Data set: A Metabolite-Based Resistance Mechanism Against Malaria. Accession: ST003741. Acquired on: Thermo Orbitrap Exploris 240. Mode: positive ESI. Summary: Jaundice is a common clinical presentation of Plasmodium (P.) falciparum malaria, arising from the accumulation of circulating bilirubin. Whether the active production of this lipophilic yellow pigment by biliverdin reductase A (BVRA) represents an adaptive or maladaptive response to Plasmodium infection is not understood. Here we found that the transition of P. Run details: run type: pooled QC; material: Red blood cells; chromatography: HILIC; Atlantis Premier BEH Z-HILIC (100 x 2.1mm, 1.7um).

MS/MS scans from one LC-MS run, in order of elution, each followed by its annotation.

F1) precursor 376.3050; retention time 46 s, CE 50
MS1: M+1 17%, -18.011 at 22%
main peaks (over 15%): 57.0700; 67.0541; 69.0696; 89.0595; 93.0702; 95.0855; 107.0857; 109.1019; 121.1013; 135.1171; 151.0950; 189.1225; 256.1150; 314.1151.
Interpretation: The ion is C20H42NO5+. (p = 0.99).
Peak formulas, by exact mass: 57.0700 C4H9+; 67.0541 C5H7+; 69.0696 C5H9+; 93.0702 C7H9+; 95.0855 C7H11+; 107.0857 C8H11+; 109.1019 C8H13+; 121.1013 C9H13+; 135.1171 C10H15+

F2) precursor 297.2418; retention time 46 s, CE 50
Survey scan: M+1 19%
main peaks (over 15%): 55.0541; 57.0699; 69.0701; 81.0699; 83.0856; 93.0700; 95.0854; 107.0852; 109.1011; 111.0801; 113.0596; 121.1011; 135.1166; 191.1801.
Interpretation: The ion is C18H33O3+. (p = 1.00).
Peak formulas, by exact mass: 55.0541 C4H7+; 57.0699 C4H9+; 69.0701 C5H9+; 81.0699 C6H9+; 83.0856 C6H11+; 93.0700 C7H9+; 95.0854 C7H11+; 107.0852 C8H11+; 109.1011 C8H13+; 111.0801 C7H11O+; 113.0596 C6H9O2+; 121.1011 C9H13+; 135.1166 C10H15+; 191.1801 C14H23+

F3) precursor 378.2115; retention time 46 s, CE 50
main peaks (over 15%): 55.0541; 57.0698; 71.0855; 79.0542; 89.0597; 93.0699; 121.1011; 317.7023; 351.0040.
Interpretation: C17H32NO8+; most likely C17H28O8 as [M+NH4]+. No structure assigned. (p = 0.96).
Peak formulas, by exact mass: 55.0541 C4H7+; 57.0698 C4H9+; 71.0855 C5H11+; 79.0542 C6H7+; 89.0597 C4H9O2+; 93.0699 C7H9+; 121.1011 C9H13+

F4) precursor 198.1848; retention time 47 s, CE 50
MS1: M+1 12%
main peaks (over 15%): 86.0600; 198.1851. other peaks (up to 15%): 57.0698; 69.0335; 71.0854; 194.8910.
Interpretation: C12H24NO+; most likely C12H23NO as [M+H]+. No structure assigned. Likely class: Pyrrolidines. (p = 0.98).
Chance of each structure for C12H23NO [M+H]+: N-Octyl-2-pyrrolidone, CCCCCCCCN1CCCC1=O 0.14; other 0.86
Peak formulas, by exact mass: 57.0698 C4H9+; 69.0335 C4H5O+; 71.0854 C5H11+; 86.0600 C4H8NO+; 198.1851 C12H24NO+ precursor

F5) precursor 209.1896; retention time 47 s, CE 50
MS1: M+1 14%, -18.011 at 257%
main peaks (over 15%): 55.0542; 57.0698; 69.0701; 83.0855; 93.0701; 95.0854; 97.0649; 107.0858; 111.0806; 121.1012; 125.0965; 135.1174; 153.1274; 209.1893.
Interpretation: The ion is C14H25O+. (p = 1.00).
Peak formulas, by exact mass: 55.0542 C4H7+; 57.0698 C4H9+; 69.0701 C5H9+; 83.0855 C6H11+; 93.0701 C7H9+; 95.0854 C7H11+; 97.0649 C6H9O+; 107.0858 C8H11+; 111.0806 C7H11O+ loss of C7H14; 121.1012 C9H13+ loss of C5H12O; 125.0965 C8H13O+ loss of C6H12; 135.1174 C10H15+ loss of C4H10O; 153.1274 C10H17O+ loss of C4H8; 209.1893 C14H25O+ precursor

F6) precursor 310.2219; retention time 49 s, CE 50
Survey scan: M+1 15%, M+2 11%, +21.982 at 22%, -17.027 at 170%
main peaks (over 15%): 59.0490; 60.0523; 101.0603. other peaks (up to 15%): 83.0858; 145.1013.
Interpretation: The ion is C14H32NO6+. (p = 0.97).
Peak formulas, by exact mass: 59.0490 C3H7O+; 83.0858 C6H11+; 101.0603 C5H9O2+; 145.1013 C11H13+

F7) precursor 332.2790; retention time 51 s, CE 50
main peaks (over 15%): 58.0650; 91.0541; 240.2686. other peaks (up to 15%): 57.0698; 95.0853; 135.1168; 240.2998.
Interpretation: The ion is C18H38NO4+. Likely class: Fatty Acyls. (p = 0.99).
Peak formulas, by exact mass: 91.0541 C7H7+; 240.2686 C16H34N+ loss of C2H4O4

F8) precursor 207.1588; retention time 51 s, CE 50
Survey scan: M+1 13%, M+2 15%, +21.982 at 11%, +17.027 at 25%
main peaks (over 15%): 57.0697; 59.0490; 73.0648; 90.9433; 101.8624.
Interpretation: The ion is C10H23O4+. Likely class: Organooxygen compounds. (p = 0.99).
Peak formulas, by exact mass: 57.0697 C4H9+; 59.0490 C3H7O+; 73.0648 C4H9O+

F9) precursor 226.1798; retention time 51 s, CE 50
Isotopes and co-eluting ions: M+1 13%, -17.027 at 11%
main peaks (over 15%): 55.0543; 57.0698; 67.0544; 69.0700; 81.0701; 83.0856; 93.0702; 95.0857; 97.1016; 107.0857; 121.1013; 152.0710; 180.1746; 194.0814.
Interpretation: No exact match. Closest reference: FA 13:1;O2 ([M+H-H2O]+ 227.1642), shifted by -0.9840 (+HN -O). Ion formula C13H24NO2+. Likely change: O replaced by NH (such as acid to amide). The formula is firmer than the structure.
Peak formulas, by exact mass: 55.0543 C4H7+; 57.0698 C4H9+; 67.0544 C5H7+; 69.0700 C5H9+; 81.0701 C6H9+; 83.0856 C6H11+; 93.0702 C7H9+; 95.0857 C7H11+; 97.1016 C7H13+; 107.0857 C8H11+; 121.1013 C9H13+; 180.1746 C12H22N+ loss of CH2O2

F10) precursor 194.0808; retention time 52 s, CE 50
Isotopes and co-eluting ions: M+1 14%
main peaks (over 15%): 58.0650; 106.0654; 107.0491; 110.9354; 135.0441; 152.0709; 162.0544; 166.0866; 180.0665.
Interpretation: The ion is C10H12NO3+. (p = 1.00).
Peak formulas, by exact mass: 58.0650 C3H8N+; 106.0654 C7H8N+ loss of C3H4O3; 107.0491 C7H7O+ loss of C3H5NO2; 135.0441 C8H7O2+ loss of C2H5NO; 152.0709 C8H10NO2+ loss of C2H2O; 162.0544 C9H8NO2+ loss of CH4O; 166.0866 C9H12NO2+ loss of CO

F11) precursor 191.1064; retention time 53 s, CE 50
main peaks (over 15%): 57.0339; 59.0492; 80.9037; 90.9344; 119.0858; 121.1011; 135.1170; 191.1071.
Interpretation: The ion is C12H15O2+. Possibly formed in the source. (p = 0.90).
Peak formulas, by exact mass: 57.0339 C3H5O+; 59.0492 C3H7O+; 119.0858 C9H11+ loss of C3H4O2; 121.1011 C9H13+ loss of C3H2O2; 135.1170 C10H15+ loss of C2O2; 191.1071 C12H15O2+ precursor

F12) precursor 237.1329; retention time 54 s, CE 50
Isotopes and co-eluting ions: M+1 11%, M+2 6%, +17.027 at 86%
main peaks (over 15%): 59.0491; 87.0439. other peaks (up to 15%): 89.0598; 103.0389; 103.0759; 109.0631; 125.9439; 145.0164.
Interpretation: C10H21O6+; most likely C10H20O6 as [M+H]+. No structure assigned. (p = 0.99).
Peak formulas, by exact mass: 59.0491 C3H7O+; 87.0439 C4H7O2+; 103.0389 C4H7O3+

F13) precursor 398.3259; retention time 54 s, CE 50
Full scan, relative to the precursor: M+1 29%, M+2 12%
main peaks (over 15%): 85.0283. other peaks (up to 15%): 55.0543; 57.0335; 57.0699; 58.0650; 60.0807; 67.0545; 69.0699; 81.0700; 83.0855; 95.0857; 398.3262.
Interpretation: The ion is C23H44NO4+. Likely class: Fatty Acyls. (p = 1.00).
Peak formulas, by exact mass: 60.0807 C3H10N+; 85.0283 C4H5O2+; 398.3262 C23H44NO4+ precursor

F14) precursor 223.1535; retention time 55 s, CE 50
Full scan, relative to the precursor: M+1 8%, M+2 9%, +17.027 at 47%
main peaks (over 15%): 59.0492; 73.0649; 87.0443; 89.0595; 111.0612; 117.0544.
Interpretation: C10H23O5+; most likely C10H22O5 as [M+H]+. No structure assigned. (p = 0.99).
Peak formulas, by exact mass: 59.0492 C3H7O+; 73.0649 C4H9O+; 87.0443 C4H7O2+; 89.0595 C4H9O2+; 117.0544 C5H9O3+

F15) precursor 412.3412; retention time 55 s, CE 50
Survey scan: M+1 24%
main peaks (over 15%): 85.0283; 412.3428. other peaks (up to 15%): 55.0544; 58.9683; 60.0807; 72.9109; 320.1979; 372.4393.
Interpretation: The ion is C24H46NO4+. (p = 1.00).
Peak formulas, by exact mass: 55.0544 C4H7+; 60.0807 C3H10N+; 85.0283 C4H5O2+; 412.3428 C24H46NO4+ precursor

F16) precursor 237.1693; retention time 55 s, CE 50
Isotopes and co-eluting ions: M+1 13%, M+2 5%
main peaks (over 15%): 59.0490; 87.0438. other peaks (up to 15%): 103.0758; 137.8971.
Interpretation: C11H25O5+; most likely C11H24O5 as [M+H]+. No structure assigned. (p = 0.97).
Chance of each structure for C11H24O5 [M+H]+: 1,1-diethoxy-2-[2-(2-methoxyethoxy)ethoxy]ethane, CCOC(COCCOCCOC)OCC 0.36; other 0.64
Peak formulas, by exact mass: 59.0490 C3H7O+; 87.0438 C4H7O2+; 103.0758 C5H11O2+

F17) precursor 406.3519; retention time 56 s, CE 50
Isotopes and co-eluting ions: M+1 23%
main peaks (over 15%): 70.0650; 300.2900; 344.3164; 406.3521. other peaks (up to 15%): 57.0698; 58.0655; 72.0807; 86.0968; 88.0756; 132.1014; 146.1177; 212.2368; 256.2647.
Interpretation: The ion is C22H48NO5+. Likely class: Organonitrogen compounds. (p = 0.98).
Peak formulas, by exact mass: 57.0698 C4H9+; 58.0655 C3H8N+; 70.0650 C4H8N+; 72.0807 C4H10N+; 86.0968 C5H12N+; 88.0756 C4H10NO+; 132.1014 C6H14NO2+; 146.1177 C7H16NO2+; 212.2368 C14H30N+; 300.2900 C18H38NO2+; 344.3164 C20H42NO3+ loss of C2H6O2; 406.3521 C22H48NO5+ precursor

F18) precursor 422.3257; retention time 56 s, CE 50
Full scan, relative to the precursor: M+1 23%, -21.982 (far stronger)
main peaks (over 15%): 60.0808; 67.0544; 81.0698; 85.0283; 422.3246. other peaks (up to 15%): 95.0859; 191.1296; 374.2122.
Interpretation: The ion is C25H44NO4+. Likely class: Fatty Acyls. (p = 1.00).
Peak formulas, by exact mass: 60.0808 C3H10N+; 67.0544 C5H7+; 81.0698 C6H9+; 85.0283 C4H5O2+; 95.0859 C7H11+; 422.3246 C25H44NO4+ precursor

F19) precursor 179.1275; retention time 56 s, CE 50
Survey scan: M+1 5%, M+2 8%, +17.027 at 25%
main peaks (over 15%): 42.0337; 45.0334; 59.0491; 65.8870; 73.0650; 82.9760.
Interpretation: C8H19O4+; most likely C8H18O4 as [M+H]+. No structure assigned. Likely class: Organooxygen compounds. (p = 0.98).
Chance of each structure for C8H18O4 [M+H]+: 2-[2-(2-Ethoxyethoxy)ethoxy]ethanol, CCOCCOCCOCCO 0.13; 2-[2-(3-methoxypropoxy)ethoxy]ethanol, COCCCOCCOCCO (in silico) 0.03; other 0.84
Peak formulas, by exact mass: 45.0334 C2H5O+; 59.0491 C3H7O+; 73.0650 C4H9O+

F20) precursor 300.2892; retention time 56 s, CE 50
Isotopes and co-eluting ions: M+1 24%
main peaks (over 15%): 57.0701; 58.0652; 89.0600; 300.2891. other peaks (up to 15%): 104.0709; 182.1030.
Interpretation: The ion is C18H38NO2+. Likely class: Carboxylic acids and derivatives. (p = 1.00).
Chance of each structure for C18H38NO2 [M]+: laurcetium, CCCCCCCCCCCC[N+](C)(C)CC(=O)OCC 0.28; other 0.72
Peak formulas, by exact mass: 57.0701 C4H9+; 58.0652 C3H8N+; 104.0709 C4H10NO2+; 300.2891 C18H38NO2+ precursor

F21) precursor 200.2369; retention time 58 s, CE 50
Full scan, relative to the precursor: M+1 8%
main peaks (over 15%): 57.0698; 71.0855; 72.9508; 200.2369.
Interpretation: The ion is C13H30N+. Likely class: Organonitrogen compounds. (p = 1.00).
Peak formulas, by exact mass: 57.0698 C4H9+; 71.0855 C5H11+; 200.2369 C13H30N+ precursor

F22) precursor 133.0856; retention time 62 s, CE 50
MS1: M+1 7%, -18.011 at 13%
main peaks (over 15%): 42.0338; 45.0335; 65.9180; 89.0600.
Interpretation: The ion is C6H13O3+. Possibly formed in the source. (p = 1.00).
Peak formulas, by exact mass: 45.0335 C2H5O+ loss of C4H8O2; 89.0600 C4H9O2+ loss of C2H4O

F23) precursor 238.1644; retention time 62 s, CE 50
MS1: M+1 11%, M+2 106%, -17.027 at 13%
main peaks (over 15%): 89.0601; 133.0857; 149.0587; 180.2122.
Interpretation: The ion is C10H24NO5+. (p = 0.95).
Peak formulas, by exact mass: 89.0601 C4H9O2+; 133.0857 C6H13O3+

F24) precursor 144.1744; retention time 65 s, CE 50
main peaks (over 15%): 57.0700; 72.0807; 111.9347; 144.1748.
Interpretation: C9H22N+; most likely C9H21N as [M+H]+. No structure assigned. Likely class: Organonitrogen compounds. (p = 0.91).
Chance of each structure for C9H21N [M+H]+: nonan-1-amine, CCCCCCCCCN 0.15; other 0.85
Peak formulas, by exact mass: 57.0700 C4H9+ loss of C5H13N; 72.0807 C4H10N+ loss of C5H12; 144.1748 C9H22N+ precursor

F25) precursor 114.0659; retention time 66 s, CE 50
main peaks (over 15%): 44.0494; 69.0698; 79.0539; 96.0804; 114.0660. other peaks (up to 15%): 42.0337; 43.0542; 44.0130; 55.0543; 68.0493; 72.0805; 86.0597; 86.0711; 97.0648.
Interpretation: C4H8N3O+; most likely C4H7N3O as [M+H]+. No structure assigned. (p = 0.98).
Chance of each structure for C4H7N3O [M+H]+: Creatinine, CN1CC(=O)NC1=N 0.49; other 0.51
Peak formulas, by exact mass: 42.0337 C2H4N+ loss of C2H4N2O; 43.0542 C3H7+ loss of CHN3O; 44.0130 CH2NO+ loss of C3H6N2; 44.0494 C2H6N+ loss of C2H2N2O; 86.0711 C3H8N3+ loss of CO; 114.0660 C4H8N3O+ precursor

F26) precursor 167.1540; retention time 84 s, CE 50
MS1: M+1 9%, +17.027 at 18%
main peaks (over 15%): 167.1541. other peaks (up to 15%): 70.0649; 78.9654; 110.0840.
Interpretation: The ion is C10H19N2+. (p = 0.99).
Peak formulas, by exact mass: 70.0649 C4H8N+ loss of C6H11N; 167.1541 C10H19N2+ precursor

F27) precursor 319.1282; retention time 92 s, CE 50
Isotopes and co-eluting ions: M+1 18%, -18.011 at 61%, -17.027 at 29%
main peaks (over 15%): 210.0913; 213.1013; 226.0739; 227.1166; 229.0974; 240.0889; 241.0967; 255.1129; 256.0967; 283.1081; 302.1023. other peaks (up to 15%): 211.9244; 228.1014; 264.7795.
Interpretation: The ion is C16H19N2O5+. (p = 1.00).
Chance of each structure for C16H18N2O5 [M+H]+: C=CC1=C(C)C(=O)NC1(O)C=C1NC(=O)C(CCC(=O)O)=C1C 0.08; C=CC1=C(C)C(O)(C=C2NC(=O)C(CCC(=O)O)=C2C)NC1=O 0.06; other 0.86
Peak formulas, by exact mass: 210.0913 C14H12NO+; 213.1013 C13H13N2O+; 226.0739 C13H10N2O2+•; 228.1014 C14H14NO2+ loss of C2H5NO3; 229.0974 C13H13N2O2+ loss of C3H6O3; 240.0889 C14H12N2O2+•; 241.0967 C14H13N2O2+ loss of C2H6O3; 255.1129 C15H15N2O2+ loss of CH2O2 + H2O; 256.0967 C15H14NO3+ loss of CH5NO2; 283.1081 C16H15N2O3+ loss of 2 H2O; 302.1023 C16H16NO5+ loss of NH3

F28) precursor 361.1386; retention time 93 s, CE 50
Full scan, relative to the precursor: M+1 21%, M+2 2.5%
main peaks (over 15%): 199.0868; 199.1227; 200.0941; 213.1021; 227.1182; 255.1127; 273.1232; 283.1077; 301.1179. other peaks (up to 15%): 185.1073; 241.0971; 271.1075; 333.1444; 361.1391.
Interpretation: C18H21N2O6+; most likely C18H20N2O6 as [M+H]+. No structure assigned. (p = 0.94).
Chance of each structure for C18H20N2O6 [M+H]+: CC1=C(CCC(=O)O)C(=Cc2[nH]c(C=O)c(C)c2CCC(=O)O)NC1=O (in silico) 0.09; Cc1c(-c2[nH]c(C=O)c(CCC(=O)O)c2C)[nH]c(C=O)c1CCC(=O)O (in silico) 0.03; Cc1c(C=O)[nH]c(-c2[nH]c(C=O)c(C)c2CCC(=O)O)c1CCC(=O)O (in silico) 0.03; other 0.85
Peak formulas, by exact mass: 185.1073 C12H13N2+; 199.0868 C12H11N2O+; 199.1227 C13H15N2+; 200.0941 C12H12N2O+•; 213.1021 C13H13N2O+; 227.1182 C14H15N2O+; 241.0971 C14H13N2O2+; 255.1127 C15H15N2O2+; 271.1075 C15H15N2O3+ loss of C3H6O3; 273.1232 C15H17N2O3+ loss of C3H4O3; 283.1077 C16H15N2O3+ loss of C2H6O3; 301.1179 C16H17N2O4+ loss of C2H4O2; 333.1444 C17H21N2O5+ loss of CO; 361.1391 C18H21N2O6+ precursor

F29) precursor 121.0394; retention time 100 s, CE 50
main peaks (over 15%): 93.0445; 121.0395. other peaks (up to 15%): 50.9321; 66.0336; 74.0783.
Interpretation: The ion is C6H5N2O+. (p = 1.00).
Peak formulas, by exact mass: 66.0336 C4H4N+ loss of C2HNO; 93.0445 C5H5N2+ loss of CO; 121.0395 C6H5N2O+ precursor

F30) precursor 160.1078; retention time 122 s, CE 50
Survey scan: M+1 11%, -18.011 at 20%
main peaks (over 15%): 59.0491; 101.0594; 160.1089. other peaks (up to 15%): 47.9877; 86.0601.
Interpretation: C6H14N3O2+; most likely C6H13N3O2 as [M+H]+. No structure assigned. (p = 0.99).
Chance of each structure for C6H13N3O2 [M+H]+: Guanidinobutyric acid methyl ester, COC(=O)CCCNC(=N)N 0.49; other 0.51
Peak formulas, by exact mass: 59.0491 C3H7O+; 86.0601 C4H8NO+ loss of C2H6N2O; 101.0594 C5H9O2+ loss of CH5N3; 160.1089 C6H14N3O2+ precursor

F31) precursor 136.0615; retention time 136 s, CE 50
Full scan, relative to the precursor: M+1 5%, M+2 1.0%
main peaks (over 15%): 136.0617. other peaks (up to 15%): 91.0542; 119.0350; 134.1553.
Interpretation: The ion is C5H6N5+. (p = 1.00).
Peak formulas, by exact mass: 119.0350 C5H3N4+ loss of NH3; 136.0617 C5H6N5+ precursor

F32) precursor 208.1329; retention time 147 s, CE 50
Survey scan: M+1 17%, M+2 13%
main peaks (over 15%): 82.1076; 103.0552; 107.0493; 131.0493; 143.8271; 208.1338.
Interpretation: The ion is C12H18NO2+. (p = 0.97).
Peak formulas, by exact mass: 107.0493 C7H7O+; 131.0493 C9H7O+ loss of C3H11NO; 208.1338 C12H18NO2+ precursor

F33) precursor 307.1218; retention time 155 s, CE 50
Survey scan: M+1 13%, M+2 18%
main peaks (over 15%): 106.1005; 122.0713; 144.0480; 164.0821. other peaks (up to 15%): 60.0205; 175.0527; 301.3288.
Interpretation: C14H19N4O2S+; most likely C14H19N4O2S as [M]+. No structure assigned. (p = 0.96).
Chance of each structure for C14H19N4O2S [M]+: CC(=O)Nc1nc(C)ncc1C[n+]1csc(CCO)c1C (in silico) 0.20; CC(=O)OCCc1sc[n+](Cc2cnc(C)nc2N)c1C 0.09; CC(=O)Nc1ccc(C[n+]2csc(CCO)c2C)c(N)n1 0.03; other 0.68
Peak formulas, by exact mass: 122.0713 C6H8N3+; 144.0480 C6H10NOS+; 164.0821 C8H10N3O+; 175.0527 C6H11N2O2S+
